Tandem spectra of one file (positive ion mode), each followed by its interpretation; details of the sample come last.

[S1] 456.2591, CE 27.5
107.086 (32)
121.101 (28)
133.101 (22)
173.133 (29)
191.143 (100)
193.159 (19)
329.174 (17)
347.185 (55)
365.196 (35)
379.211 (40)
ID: C23H38NO8+; most likely C23H34O8 as [M+NH4]+. No structure assigned. Confidence 0.98.

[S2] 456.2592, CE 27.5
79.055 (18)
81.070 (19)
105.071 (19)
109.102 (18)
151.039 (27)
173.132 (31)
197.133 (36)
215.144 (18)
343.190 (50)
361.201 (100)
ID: C23H38NO8+; most likely C23H34O8 as [M+NH4]+. No structure assigned. Confidence 0.97.

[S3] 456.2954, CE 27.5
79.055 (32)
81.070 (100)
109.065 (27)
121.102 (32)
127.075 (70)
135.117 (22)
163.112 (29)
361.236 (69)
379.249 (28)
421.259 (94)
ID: Fragment formulas: 421.259 C24H37O6+, 163.112 C11H15O+, 127.075 C7H11O2+, 121.102 C9H13+, 81.070 C6H9+, 79.055 C6H7+. C24H42NO7+; most likely C24H38O7 as [M+NH4]+. No structure assigned. Confidence 0.97.

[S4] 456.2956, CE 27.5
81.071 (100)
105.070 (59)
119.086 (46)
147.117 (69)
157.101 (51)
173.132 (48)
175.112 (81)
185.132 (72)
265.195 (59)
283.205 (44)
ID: C24H42NO7+; most likely C24H38O7 as [M+NH4]+. No structure assigned. Confidence 0.96.

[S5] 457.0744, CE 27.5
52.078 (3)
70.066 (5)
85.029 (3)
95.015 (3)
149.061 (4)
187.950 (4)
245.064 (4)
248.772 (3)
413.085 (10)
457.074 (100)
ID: Not annotated.

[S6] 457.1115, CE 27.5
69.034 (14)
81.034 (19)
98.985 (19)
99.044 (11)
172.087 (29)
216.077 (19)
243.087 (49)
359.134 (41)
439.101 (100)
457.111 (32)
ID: Putatively flavin mononucleotide (C17H21N4O9P, [M+H]+): Cc1cc2nc3c(=O)[nH]c(=O)nc-3n(CC(O)C(O)C(O)COP(=O)(O)O)c2cc1C. (Flavin nucleotides).

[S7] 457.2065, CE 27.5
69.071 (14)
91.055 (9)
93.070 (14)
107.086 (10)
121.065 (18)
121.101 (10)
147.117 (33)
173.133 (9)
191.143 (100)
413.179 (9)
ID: Main product ions: 191.143 C13H19O+, 147.117 C11H15+, 121.065 C8H9O+, 93.070 C7H9+. C22H33O10+; most likely C22H32O10 as [M+H]+. No structure assigned. Confidence 0.91.
Candidates for C22H32O10 [M+H]+, with the chance of each: CC1=CC(=O)CC(C)(C)C1C=CC(C)OC1OC(COC(=O)CC(=O)O)C(O)C(O)C1O (in silico), p=0.17; not listed, p=0.83

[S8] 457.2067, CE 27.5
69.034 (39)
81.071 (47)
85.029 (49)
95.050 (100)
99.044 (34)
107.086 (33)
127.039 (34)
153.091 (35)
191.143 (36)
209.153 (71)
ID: Ion formula C22H33O10+; adduct and structure open. Confidence 0.98.

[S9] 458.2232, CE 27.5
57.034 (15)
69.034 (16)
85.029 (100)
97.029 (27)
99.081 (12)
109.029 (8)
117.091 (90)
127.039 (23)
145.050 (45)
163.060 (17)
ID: C18H36NO12+; most likely C18H32O12 as [M+NH4]+. No structure assigned. Confidence 0.98.

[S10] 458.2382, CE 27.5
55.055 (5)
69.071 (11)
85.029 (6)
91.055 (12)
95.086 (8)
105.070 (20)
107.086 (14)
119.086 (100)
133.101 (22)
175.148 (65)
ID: C22H36NO9+; most likely C22H32O9 as [M+NH4]+. No structure assigned. Confidence 0.94.

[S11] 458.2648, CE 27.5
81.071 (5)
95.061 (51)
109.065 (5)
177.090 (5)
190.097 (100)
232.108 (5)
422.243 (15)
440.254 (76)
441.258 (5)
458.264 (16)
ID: Assigned ions: 440.254 C25H34N3O4+, 190.097 C10H12N3O+. C25H36N3O5+; most likely C25H35N3O5 as [M+H]+. No structure assigned. Confidence 0.72.

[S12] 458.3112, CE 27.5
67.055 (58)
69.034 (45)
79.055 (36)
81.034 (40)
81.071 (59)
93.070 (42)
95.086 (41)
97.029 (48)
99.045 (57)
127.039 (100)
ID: Main product ions: 127.039 C6H7O3+, 99.045 C5H7O2+, 81.071 C6H9+, 67.055 C5H7+. C24H44NO7+; most likely C24H40O7 as [M+NH4]+. No structure assigned. Confidence 0.99.

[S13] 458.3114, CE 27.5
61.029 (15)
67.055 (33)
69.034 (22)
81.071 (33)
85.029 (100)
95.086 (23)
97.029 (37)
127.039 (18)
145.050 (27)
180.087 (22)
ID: Ion formula C24H44NO7+; adduct and structure open. Confidence 1.00.

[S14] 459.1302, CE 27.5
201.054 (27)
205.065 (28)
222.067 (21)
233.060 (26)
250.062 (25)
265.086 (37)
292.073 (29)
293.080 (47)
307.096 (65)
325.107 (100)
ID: C23H23O10+; most likely C23H22O10 as [M+H]+. No structure assigned. Confidence 0.95.

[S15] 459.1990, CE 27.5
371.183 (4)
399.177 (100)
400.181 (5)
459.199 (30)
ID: Fragments: 399.177 C21H28NaO6+, 371.183 C20H28NaO5+. C23H32NaO8+; most likely C23H32O8 as [M+Na]+. No structure assigned. Likely class: Prenol lipids. Confidence 0.96.
Candidates for C23H32O8 [M+Na]+, with the chance of each: COC1CCC2(CCC3(O2)C2(CO2)CC(OC(C)=O)C2C4(C)CCCC23COC4=O)O1, p=0.10; COC(=O)C12C(OC(C)=O)CC(C)C(C)(CCC3=CC(O)OC3=O)C1CCC1OC12C, p=0.07; C=C1C(=O)OC2CC(COC(=O)C(C)C)=C(C(C)CCCOC(C)=O)C(OC(C)=O)C12, p=0.06; Methoxynepataefolin, COC1CC2(CCC3(O2)C2(CO2)CC(OC(C)=O)C2C4(C)CCCC23COC4=O)CO1, p=0.06; not listed, p=0.71

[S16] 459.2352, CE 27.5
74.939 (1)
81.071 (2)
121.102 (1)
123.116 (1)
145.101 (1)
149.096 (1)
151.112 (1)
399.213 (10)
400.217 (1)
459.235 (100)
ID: C24H36NaO7+; most likely C24H36O7 as [M+Na]+. No structure assigned. Likely class: Prenol lipids. Confidence 0.96.
Candidates for C24H36O7 [M+Na]+, with the chance of each: Forskolin G, C=CC1(C)CC(=O)C2C(C)(O1)C(OC(C)=O)C(OC(C)=O)C1C(C)(C)CCC(O)C12C, p=0.32; C=CC1(C)CC(=O)C23OC(C)OC4CCC(C)(C)C(C(OC(C)=O)C(O)C2(C)O1)C43C, p=0.12; C=CC1(C)CC(=O)C2C(C)(O1)C(OC(C)=O)C(O)C1C(C)(C)CCC(OC(C)=O)C12C, p=0.03; CC(=O)OC1C(=O)C2C(C)(C)CCCC2(C)C2(CCC3(CCOC3)O2)C1(C)OC(C)=O (in silico), p=0.03; not listed, p=0.50

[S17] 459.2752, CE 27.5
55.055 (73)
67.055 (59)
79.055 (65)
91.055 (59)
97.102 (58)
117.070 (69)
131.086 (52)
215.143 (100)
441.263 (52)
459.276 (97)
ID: Ion formula C27H39O6+; adduct and structure open. Confidence 0.95.

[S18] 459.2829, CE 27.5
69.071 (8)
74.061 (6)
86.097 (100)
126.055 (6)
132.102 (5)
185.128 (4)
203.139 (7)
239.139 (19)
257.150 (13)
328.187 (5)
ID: C21H39N4O7+; most likely C21H38N4O7 as [M+H]+. No structure assigned. Likely class: Carboxylic acids and derivatives. Confidence 0.97.

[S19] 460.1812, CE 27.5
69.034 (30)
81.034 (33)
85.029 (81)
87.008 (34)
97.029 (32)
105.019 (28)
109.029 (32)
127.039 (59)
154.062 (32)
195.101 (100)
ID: Peaks explained: 195.101 C11H15O3+, 85.029 C4H5O2+. C20H30NO11+; most likely C20H26O11 as [M+NH4]+. No structure assigned. Confidence 1.00.
Candidates for C20H26O11 [M+NH4]+, with the chance of each: C=CCc1cc(OC)c(OC2OC(COC(=O)CC(=O)O)C(O)C(O)C2O)c(OC)c1 (in silico), p=0.11; not listed, p=0.89

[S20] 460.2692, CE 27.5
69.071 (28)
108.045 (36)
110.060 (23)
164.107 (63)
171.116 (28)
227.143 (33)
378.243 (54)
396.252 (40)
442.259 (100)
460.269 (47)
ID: Ion formula C26H38NO6+; adduct and structure open. Confidence 1.00.

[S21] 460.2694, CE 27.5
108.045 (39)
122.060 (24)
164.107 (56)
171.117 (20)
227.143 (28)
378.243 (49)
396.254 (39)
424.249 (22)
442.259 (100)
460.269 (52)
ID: Main product ions: 442.259 C26H36NO5+, 378.243 C25H32NO2+, 164.107 C10H14NO+. Ion formula C26H38NO6+; adduct and structure open. Confidence 1.00.

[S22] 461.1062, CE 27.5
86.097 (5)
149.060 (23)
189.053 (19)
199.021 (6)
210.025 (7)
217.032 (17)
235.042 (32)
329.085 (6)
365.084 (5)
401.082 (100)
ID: Unknown.

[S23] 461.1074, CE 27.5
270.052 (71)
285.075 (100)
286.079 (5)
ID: Ion formula C22H21O11+; adduct and structure open. Confidence 1.00.

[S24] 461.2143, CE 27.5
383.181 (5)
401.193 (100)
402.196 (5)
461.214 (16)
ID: C23H34NaO8+; most likely C23H34O8 as [M+Na]+. No structure assigned. Likely class: Prenol lipids. Confidence 0.97.

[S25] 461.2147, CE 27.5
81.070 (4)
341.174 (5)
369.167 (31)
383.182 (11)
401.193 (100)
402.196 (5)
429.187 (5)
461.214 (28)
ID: C23H34NaO8+; most likely C23H34O8 as [M+Na]+. No structure assigned. Likely class: Prenol lipids. Confidence 0.95.

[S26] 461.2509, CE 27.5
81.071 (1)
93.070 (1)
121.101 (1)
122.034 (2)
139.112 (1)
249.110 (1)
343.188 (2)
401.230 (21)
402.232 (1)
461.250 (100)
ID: C24H38NaO7+; most likely C24H38O7 as [M+Na]+. No structure assigned. Confidence 0.94.

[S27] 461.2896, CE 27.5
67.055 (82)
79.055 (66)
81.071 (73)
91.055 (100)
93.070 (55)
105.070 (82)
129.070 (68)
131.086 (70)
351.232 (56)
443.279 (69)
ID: Fragment formulas: 105.070 C8H9+, 91.055 C7H7+. Ion formula C27H41O6+; adduct and structure open. Confidence 0.99.

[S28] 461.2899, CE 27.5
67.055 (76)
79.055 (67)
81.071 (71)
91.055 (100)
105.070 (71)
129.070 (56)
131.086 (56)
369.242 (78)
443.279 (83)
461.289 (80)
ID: Ion formula C27H41O6+; adduct and structure open. Confidence 0.99.

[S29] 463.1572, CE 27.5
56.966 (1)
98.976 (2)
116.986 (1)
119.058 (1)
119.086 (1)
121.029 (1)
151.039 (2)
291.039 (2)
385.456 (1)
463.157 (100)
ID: Unknown.

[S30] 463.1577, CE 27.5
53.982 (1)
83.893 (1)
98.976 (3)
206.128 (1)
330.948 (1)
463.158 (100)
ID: Unassigned.

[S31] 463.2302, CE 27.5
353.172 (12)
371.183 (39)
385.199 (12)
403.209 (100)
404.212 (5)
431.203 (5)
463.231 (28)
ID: C23H36NaO8+; most likely C23H36O8 as [M+Na]+. No structure assigned. Confidence 0.99.
Candidates for C23H36O8 [M+Na]+, with the chance of each: COC1C=C(CCC2(O)C(C)C(O)C(OC(C)=O)C3C(C)(C)C(O)CCC32C)C(=O)O1 (in silico), p=0.07; COC1C=C(CCC2(O)C(C)C(O)C(OC(C)=O)C3C(C)(C)CC(O)CC32C)C(=O)O1 (in silico), p=0.04; not listed, p=0.89

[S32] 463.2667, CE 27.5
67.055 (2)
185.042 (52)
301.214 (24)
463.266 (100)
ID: Assigned ions: 301.214 C18H30NaO2+, 185.042 C6H10NaO5+, 67.055 C5H7+. C24H40NaO7+; most likely C24H40O7 as [M+Na]+. No structure assigned. Confidence 0.96.

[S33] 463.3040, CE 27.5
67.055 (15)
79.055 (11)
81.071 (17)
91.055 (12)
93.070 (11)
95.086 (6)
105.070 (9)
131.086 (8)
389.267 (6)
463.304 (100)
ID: Ion formula C27H43O6+; adduct and structure open. Confidence 0.93.

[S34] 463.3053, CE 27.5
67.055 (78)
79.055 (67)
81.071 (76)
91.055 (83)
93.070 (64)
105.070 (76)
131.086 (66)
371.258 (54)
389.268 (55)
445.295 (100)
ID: Ion formula C27H43O6+; adduct and structure open. Confidence 0.93.

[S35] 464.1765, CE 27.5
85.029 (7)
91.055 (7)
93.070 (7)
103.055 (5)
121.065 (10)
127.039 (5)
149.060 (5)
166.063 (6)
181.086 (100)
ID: C19H30NO12+; most likely C19H26O12 as [M+NH4]+. No structure assigned. Confidence 0.96.

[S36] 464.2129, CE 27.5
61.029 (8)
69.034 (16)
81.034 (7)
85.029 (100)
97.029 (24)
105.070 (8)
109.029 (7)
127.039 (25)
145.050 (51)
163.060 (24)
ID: C20H34NO11+; most likely C20H30O11 as [M+NH4]+. No structure assigned. Likely class: Organooxygen compounds. Confidence 0.99.
Candidates for C20H30O11 [M+NH4]+, with the chance of each: OCC1OC(OCC2OC(OCCc3ccccc3)C(O)C(O)C2O)C(O)C(O)C1O, p=0.13; Phenethyl sophoroside, OCC1OC(OC2C(OCCc3ccccc3)OC(CO)C(O)C2O)C(O)C(O)C1O, p=0.07; not listed, p=0.80

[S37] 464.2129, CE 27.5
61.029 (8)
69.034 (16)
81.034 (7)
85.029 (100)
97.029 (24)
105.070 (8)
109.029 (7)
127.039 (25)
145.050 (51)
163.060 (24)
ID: C20H34NO11+; most likely C20H30O11 as [M+NH4]+. No structure assigned. Likely class: Organooxygen compounds. Confidence 0.99.
Candidates for C20H30O11 [M+NH4]+, with the chance of each: OCC1OC(OCC2OC(OCCc3ccccc3)C(O)C(O)C2O)C(O)C(O)C1O, p=0.13; Phenethyl sophoroside, OCC1OC(OC2C(OCCc3ccccc3)OC(CO)C(O)C2O)C(O)C(O)C1O, p=0.07; not listed, p=0.80

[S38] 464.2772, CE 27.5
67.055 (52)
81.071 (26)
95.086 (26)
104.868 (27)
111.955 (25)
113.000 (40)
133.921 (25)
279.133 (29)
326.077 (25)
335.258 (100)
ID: Unassigned.

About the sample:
Species named by the depositors: Leonurus japonicus
Instrument: Q Exactive
Title: Reference metabolome of Leonurus japonicus, several tissues, redundant spectra removed
